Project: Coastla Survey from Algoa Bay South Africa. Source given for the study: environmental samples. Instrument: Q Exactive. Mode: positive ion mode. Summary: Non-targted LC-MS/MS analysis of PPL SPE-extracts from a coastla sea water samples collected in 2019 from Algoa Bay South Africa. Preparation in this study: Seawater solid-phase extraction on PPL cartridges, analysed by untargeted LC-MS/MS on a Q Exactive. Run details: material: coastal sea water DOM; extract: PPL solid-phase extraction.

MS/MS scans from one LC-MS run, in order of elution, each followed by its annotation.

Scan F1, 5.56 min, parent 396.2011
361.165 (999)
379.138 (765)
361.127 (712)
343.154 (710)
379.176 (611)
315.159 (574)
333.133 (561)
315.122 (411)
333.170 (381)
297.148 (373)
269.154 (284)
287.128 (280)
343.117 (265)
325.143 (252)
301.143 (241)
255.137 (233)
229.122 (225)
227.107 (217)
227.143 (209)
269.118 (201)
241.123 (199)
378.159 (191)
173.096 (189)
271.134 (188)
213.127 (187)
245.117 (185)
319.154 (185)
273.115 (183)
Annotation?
C20H30NO7+; most likely C20H26O7 as [M+NH4]+. No structure assigned. Estimated probability 0.98.
Peaks: 379.176 C20H27O7+ (loss of NH3); 361.165 C20H25O6+ (loss of H2O + NH3); 343.154 C20H23O5+ (loss of 2 H2O + NH3); 333.170 C19H25O5+ (loss of CH5NO2); 333.133 C18H21O6+ (loss of C2H9NO); 325.143 C20H21O4+ (loss of H9NO3); 319.154 C18H23O5+ (loss of C2H7NO2); 315.159 C19H23O4+ (loss of CH7NO3); 315.122 C18H19O5+ (loss of C2H11NO2); 301.143 C18H21O4+ (loss of C2H9NO3); 297.148 C19H21O3+ (loss of CH9NO4); 287.128 C17H19O4+; 271.134 C17H19O3+; 269.154 C18H21O2+; 269.118 C17H17O3+; 255.137 C17H19O2+; 245.117 C15H17O3+; 229.122 C15H17O2+; 227.143 C16H19O+; 213.127 C15H17O+; 173.096 C12H13O+

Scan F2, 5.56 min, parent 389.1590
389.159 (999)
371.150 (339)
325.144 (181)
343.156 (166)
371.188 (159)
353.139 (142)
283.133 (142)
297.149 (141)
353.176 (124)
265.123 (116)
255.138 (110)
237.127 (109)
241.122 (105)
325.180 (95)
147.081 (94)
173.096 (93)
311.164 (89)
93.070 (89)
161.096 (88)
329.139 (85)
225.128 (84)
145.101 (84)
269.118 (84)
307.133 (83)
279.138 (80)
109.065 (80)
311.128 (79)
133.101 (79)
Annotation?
Composition C21H25O7+; not identified further. Estimated probability 0.99.
Peaks: 389.159 C21H25O7+ (precursor); 371.150 C21H23O6+ (loss of H2O); 353.139 C21H21O5+ (loss of 2 H2O); 343.156 C20H23O5+ (loss of CH2O2); 329.139 C19H21O5+ (loss of C2H4O2); 325.144 C20H21O4+ (loss of CH2O2 + H2O); 311.164 C20H23O3+ (loss of CH2O4); 311.128 C19H19O4+ (loss of C2H6O3); 307.133 C20H19O3+ (loss of CH6O4); 297.149 C19H21O3+ (loss of C2H4O4); 283.133 C18H19O3+; 279.138 C19H19O2+; 269.118 C17H17O3+; 265.123 C18H17O2+; 255.138 C17H19O2+; 241.122 C16H17O2+; 237.127 C17H17O+; 225.128 C16H17O+; 173.096 C12H13O+; 161.096 C11H13O+; 147.081 C10H11O+; 145.101 C11H13+; 133.101 C10H13+; 109.065 C7H9O+; 93.070 C7H9+

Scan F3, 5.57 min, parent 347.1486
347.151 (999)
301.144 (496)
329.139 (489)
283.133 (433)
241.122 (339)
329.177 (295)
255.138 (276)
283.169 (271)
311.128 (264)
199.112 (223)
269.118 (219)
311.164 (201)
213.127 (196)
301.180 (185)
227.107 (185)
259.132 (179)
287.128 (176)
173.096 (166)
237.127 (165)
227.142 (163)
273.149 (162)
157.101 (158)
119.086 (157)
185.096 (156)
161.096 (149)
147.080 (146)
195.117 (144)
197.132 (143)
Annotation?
Composition C19H23O6+; not identified further. Estimated probability 1.00.
Peaks: 347.151 C19H23O6+ (precursor); 329.139 C19H21O5+ (loss of H2O); 311.128 C19H19O4+ (loss of 2 H2O); 301.144 C18H21O4+ (loss of CH2O2); 287.128 C17H19O4+ (loss of C2H4O2); 283.133 C18H19O3+ (loss of CH2O2 + H2O); 273.149 C17H21O3+ (loss of C2H2O3); 269.118 C17H17O3+ (loss of C2H6O3); 255.138 C17H19O2+ (loss of C2H4O4); 241.122 C16H17O2+; 237.127 C17H17O+; 227.107 C15H15O2+; 213.127 C15H17O+; 199.112 C14H15O+; 197.132 C15H17+; 195.117 C15H15+; 185.096 C13H13O+; 173.096 C12H13O+; 161.096 C11H13O+; 157.101 C12H13+; 147.080 C10H11O+; 119.086 C9H11+

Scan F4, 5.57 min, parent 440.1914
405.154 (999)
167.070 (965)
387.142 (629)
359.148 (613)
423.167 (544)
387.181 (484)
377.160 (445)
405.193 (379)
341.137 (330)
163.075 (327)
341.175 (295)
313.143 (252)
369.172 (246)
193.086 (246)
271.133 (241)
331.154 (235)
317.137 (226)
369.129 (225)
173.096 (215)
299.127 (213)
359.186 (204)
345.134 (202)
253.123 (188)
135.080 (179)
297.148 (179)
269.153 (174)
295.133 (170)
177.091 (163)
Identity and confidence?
C21H30NO9+; most likely C21H26O9 as [M+NH4]+. No structure assigned. Estimated probability 0.96.
Peaks: 423.167 C21H27O9+ (loss of NH3); 405.154 C21H25O8+ (loss of H2O + NH3); 377.160 C20H25O7+ (loss of CH5NO2); 345.134 C19H21O6+ (loss of C2H9NO3); 331.154 C19H23O5+; 299.127 C18H19O4+; 295.133 C19H19O3+; 271.133 C17H19O3+; 193.086 C11H13O3+; 177.091 C11H13O2+; 173.096 C12H13O+; 167.070 C9H11O3+; 163.075 C10H11O2+

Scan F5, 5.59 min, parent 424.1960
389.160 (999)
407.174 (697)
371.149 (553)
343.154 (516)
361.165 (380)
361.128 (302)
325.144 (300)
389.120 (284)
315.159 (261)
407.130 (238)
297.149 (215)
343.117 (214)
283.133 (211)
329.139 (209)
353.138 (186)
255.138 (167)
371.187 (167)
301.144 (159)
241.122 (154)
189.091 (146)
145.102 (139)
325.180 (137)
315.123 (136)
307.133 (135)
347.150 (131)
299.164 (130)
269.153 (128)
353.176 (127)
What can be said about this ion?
C21H30NO8+; most likely C21H26O8 as [M+NH4]+. No structure assigned. Estimated probability 0.95.
Peaks: 389.160 C21H25O7+ (loss of H2O + NH3); 371.149 C21H23O6+ (loss of 2 H2O + NH3); 361.165 C20H25O6+ (loss of CH5NO2); 361.128 C19H21O7+ (loss of C2H9NO); 353.138 C21H21O5+ (loss of H9NO3); 347.150 C19H23O6+ (loss of C2H7NO2); 343.154 C20H23O5+ (loss of CH7NO3); 329.139 C19H21O5+ (loss of C2H9NO3); 325.144 C20H21O4+ (loss of CH9NO4); 315.159 C19H23O4+; 315.123 C18H19O5+; 307.133 C20H19O3+; 301.144 C18H21O4+; 299.164 C19H23O3+; 297.149 C19H21O3+; 283.133 C18H19O3+; 269.153 C18H21O2+; 255.138 C17H19O2+; 241.122 C16H17O2+; 189.091 C12H13O2+; 145.102 C11H13+

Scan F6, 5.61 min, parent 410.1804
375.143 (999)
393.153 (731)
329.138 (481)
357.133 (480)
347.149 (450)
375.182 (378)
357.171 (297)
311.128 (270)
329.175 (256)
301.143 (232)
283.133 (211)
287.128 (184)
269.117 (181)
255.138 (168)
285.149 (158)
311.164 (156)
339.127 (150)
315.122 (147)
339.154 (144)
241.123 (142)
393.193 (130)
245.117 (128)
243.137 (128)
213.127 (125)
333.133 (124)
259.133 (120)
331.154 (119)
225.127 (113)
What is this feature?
C20H28NO8+; most likely C20H24O8 as [M+NH4]+. No structure assigned. Estimated probability 0.93.
Peaks: 375.143 C20H23O7+ (loss of H2O + NH3); 357.133 C20H21O6+ (loss of 2 H2O + NH3); 347.149 C19H23O6+ (loss of CH5NO2); 333.133 C18H21O6+ (loss of C2H7NO2); 331.154 C19H23O5+ (loss of CH5NO3); 329.138 C19H21O5+ (loss of CH7NO3); 315.122 C18H19O5+ (loss of C2H9NO3); 311.128 C19H19O4+ (loss of CH9NO4); 301.143 C18H21O4+; 287.128 C17H19O4+; 285.149 C18H21O3+; 283.133 C18H19O3+; 269.117 C17H17O3+; 259.133 C16H19O3+; 255.138 C17H19O2+; 245.117 C15H17O3+; 241.123 C16H17O2+; 225.127 C16H17O+; 213.127 C15H17O+

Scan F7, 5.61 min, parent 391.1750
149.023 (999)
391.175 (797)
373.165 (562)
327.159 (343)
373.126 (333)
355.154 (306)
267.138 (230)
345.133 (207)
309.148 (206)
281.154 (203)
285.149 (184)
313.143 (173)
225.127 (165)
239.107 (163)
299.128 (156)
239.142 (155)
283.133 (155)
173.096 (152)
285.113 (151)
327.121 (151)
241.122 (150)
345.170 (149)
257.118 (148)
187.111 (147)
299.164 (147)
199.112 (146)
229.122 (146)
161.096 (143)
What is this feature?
C21H27O7+; most likely C21H26O7 as [M+H]+. No structure assigned. Estimated probability 0.89.
Peaks: 391.175 C21H27O7+ (precursor); 373.165 C21H25O6+ (loss of H2O); 355.154 C21H23O5+ (loss of 2 H2O); 345.170 C20H25O5+ (loss of CH2O2); 345.133 C19H21O6+ (loss of C2H6O); 327.159 C20H23O4+ (loss of CH2O2 + H2O); 313.143 C19H21O4+ (loss of C2H6O3); 309.148 C20H21O3+ (loss of CH6O4); 299.164 C19H23O3+ (loss of C2H4O4); 299.128 C18H19O4+ (loss of C3H8O3); 285.149 C18H21O3+; 285.113 C17H17O4+; 283.133 C18H19O3+; 281.154 C19H21O2+; 267.138 C18H19O2+; 257.118 C16H17O3+; 241.122 C16H17O2+; 239.107 C16H15O2+; 229.122 C15H17O2+; 225.127 C16H17O+; 199.112 C14H15O+; 187.111 C13H15O+; 173.096 C12H13O+; 161.096 C11H13O+; 149.023 C8H5O3+

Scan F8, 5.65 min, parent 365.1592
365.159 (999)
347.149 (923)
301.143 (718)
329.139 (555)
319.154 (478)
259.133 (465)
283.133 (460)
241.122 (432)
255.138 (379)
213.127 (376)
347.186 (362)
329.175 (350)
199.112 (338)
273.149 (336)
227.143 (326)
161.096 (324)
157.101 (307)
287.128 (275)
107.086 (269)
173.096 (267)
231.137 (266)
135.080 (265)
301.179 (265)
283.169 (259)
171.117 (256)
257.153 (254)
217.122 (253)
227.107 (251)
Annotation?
Composition C19H25O7+; not identified further. Estimated probability 1.00.
Peaks: 365.159 C19H25O7+ (precursor); 347.149 C19H23O6+ (loss of H2O); 329.139 C19H21O5+ (loss of 2 H2O); 319.154 C18H23O5+ (loss of CH2O2); 301.143 C18H21O4+ (loss of CH2O2 + H2O); 287.128 C17H19O4+ (loss of C2H6O3); 283.133 C18H19O3+ (loss of CH6O4); 273.149 C17H21O3+ (loss of C2H4O4); 259.133 C16H19O3+; 257.153 C17H21O2+; 255.138 C17H19O2+; 241.122 C16H17O2+; 231.137 C15H19O2+; 227.143 C16H19O+; 227.107 C15H15O2+; 217.122 C14H17O2+; 213.127 C15H17O+; 199.112 C14H15O+; 173.096 C12H13O+; 171.117 C13H15+; 161.096 C11H13O+; 157.101 C12H13+; 107.086 C8H11+

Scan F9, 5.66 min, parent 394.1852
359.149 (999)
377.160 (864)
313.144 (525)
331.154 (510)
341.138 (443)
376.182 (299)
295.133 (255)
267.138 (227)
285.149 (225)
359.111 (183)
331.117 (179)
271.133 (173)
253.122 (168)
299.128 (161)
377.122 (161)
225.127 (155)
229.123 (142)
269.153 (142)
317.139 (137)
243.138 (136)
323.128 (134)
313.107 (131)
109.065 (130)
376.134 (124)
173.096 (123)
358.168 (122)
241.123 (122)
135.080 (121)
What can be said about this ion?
C20H28NO7+; most likely C20H24O7 as [M+NH4]+. No structure assigned. Estimated probability 0.98.
Peaks: 377.160 C20H25O7+ (loss of NH3); 359.149 C20H23O6+ (loss of H2O + NH3); 341.138 C20H21O5+ (loss of 2 H2O + NH3); 331.154 C19H23O5+ (loss of CH5NO2); 331.117 C18H19O6+ (loss of C2H9NO); 323.128 C20H19O4+ (loss of H9NO3); 317.139 C18H21O5+ (loss of C2H7NO2); 313.144 C19H21O4+ (loss of CH7NO3); 313.107 C18H17O5+ (loss of C2H11NO2); 299.128 C18H19O4+ (loss of C2H9NO3); 295.133 C19H19O3+ (loss of CH9NO4); 285.149 C18H21O3+; 271.133 C17H19O3+; 267.138 C18H19O2+; 253.122 C17H17O2+; 243.138 C16H19O2+; 241.123 C16H17O2+; 229.123 C15H17O2+; 225.127 C16H17O+; 173.096 C12H13O+; 109.065 C7H9O+

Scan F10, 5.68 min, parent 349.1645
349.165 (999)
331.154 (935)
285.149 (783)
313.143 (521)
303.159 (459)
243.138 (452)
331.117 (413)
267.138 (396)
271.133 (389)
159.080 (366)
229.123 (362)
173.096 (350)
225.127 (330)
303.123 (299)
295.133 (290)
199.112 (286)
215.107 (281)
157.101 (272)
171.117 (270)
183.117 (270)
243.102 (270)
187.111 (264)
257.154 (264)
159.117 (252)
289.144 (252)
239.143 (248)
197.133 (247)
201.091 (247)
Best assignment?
Composition C19H25O6+; not identified further. Estimated probability 1.00.
Peaks: 349.165 C19H25O6+ (precursor); 331.154 C19H23O5+ (loss of H2O); 313.143 C19H21O4+ (loss of 2 H2O); 303.159 C18H23O4+ (loss of CH2O2); 303.123 C17H19O5+ (loss of C2H6O); 295.133 C19H19O3+ (loss of 3 H2O); 289.144 C17H21O4+ (loss of C2H4O2); 285.149 C18H21O3+ (loss of CH2O2 + H2O); 271.133 C17H19O3+ (loss of C2H6O3); 267.138 C18H19O2+ (loss of CH6O4); 257.154 C17H21O2+ (loss of C2H4O4); 243.138 C16H19O2+; 243.102 C15H15O3+; 239.143 C17H19O+; 229.123 C15H17O2+; 225.127 C16H17O+; 215.107 C14H15O2+; 201.091 C13H13O2+; 199.112 C14H15O+; 197.133 C15H17+; 187.111 C13H15O+; 183.117 C14H15+; 173.096 C12H13O+; 171.117 C13H15+; 159.117 C12H15+; 159.080 C11H11O+; 157.101 C12H13+

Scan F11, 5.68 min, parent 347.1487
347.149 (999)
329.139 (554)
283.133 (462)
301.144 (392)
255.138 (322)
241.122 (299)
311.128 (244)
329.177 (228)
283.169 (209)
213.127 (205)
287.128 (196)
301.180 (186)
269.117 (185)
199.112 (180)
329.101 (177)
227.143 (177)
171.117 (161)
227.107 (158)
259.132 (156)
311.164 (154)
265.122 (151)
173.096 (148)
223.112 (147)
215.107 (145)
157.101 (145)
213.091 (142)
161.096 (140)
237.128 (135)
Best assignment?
Composition C19H23O6+; not identified further. Estimated probability 1.00.
Peaks: 347.149 C19H23O6+ (precursor); 329.139 C19H21O5+ (loss of H2O); 311.128 C19H19O4+ (loss of 2 H2O); 301.144 C18H21O4+ (loss of CH2O2); 287.128 C17H19O4+ (loss of C2H4O2); 283.133 C18H19O3+ (loss of CH2O2 + H2O); 269.117 C17H17O3+ (loss of C2H6O3); 265.122 C18H17O2+ (loss of CH6O4); 255.138 C17H19O2+ (loss of C2H4O4); 241.122 C16H17O2+; 237.128 C17H17O+; 227.143 C16H19O+; 227.107 C15H15O2+; 223.112 C16H15O+; 215.107 C14H15O2+; 213.127 C15H17O+; 213.091 C14H13O2+; 199.112 C14H15O+; 173.096 C12H13O+; 171.117 C13H15+; 161.096 C11H13O+; 157.101 C12H13+

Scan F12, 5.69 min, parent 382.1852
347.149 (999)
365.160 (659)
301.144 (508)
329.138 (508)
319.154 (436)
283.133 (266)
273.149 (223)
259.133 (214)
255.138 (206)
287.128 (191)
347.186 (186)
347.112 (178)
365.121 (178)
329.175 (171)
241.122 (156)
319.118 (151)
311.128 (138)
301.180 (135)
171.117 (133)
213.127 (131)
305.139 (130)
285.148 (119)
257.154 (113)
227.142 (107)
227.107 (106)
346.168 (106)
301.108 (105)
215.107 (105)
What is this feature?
C19H28NO7+; most likely C19H24O7 as [M+NH4]+. No structure assigned. Estimated probability 0.97.
Peaks: 365.160 C19H25O7+ (loss of NH3); 347.149 C19H23O6+ (loss of H2O + NH3); 329.138 C19H21O5+ (loss of 2 H2O + NH3); 319.154 C18H23O5+ (loss of CH5NO2); 319.118 C17H19O6+ (loss of C2H9NO); 311.128 C19H19O4+ (loss of H9NO3); 305.139 C17H21O5+ (loss of C2H7NO2); 301.144 C18H21O4+ (loss of CH7NO3); 301.108 C17H17O5+ (loss of C2H11NO2); 287.128 C17H19O4+ (loss of C2H9NO3); 285.148 C18H21O3+ (loss of CH7NO4); 283.133 C18H19O3+ (loss of CH9NO4); 273.149 C17H21O3+; 259.133 C16H19O3+; 257.154 C17H21O2+; 255.138 C17H19O2+; 241.122 C16H17O2+; 227.142 C16H19O+; 215.107 C14H15O2+; 213.127 C15H17O+; 171.117 C13H15+
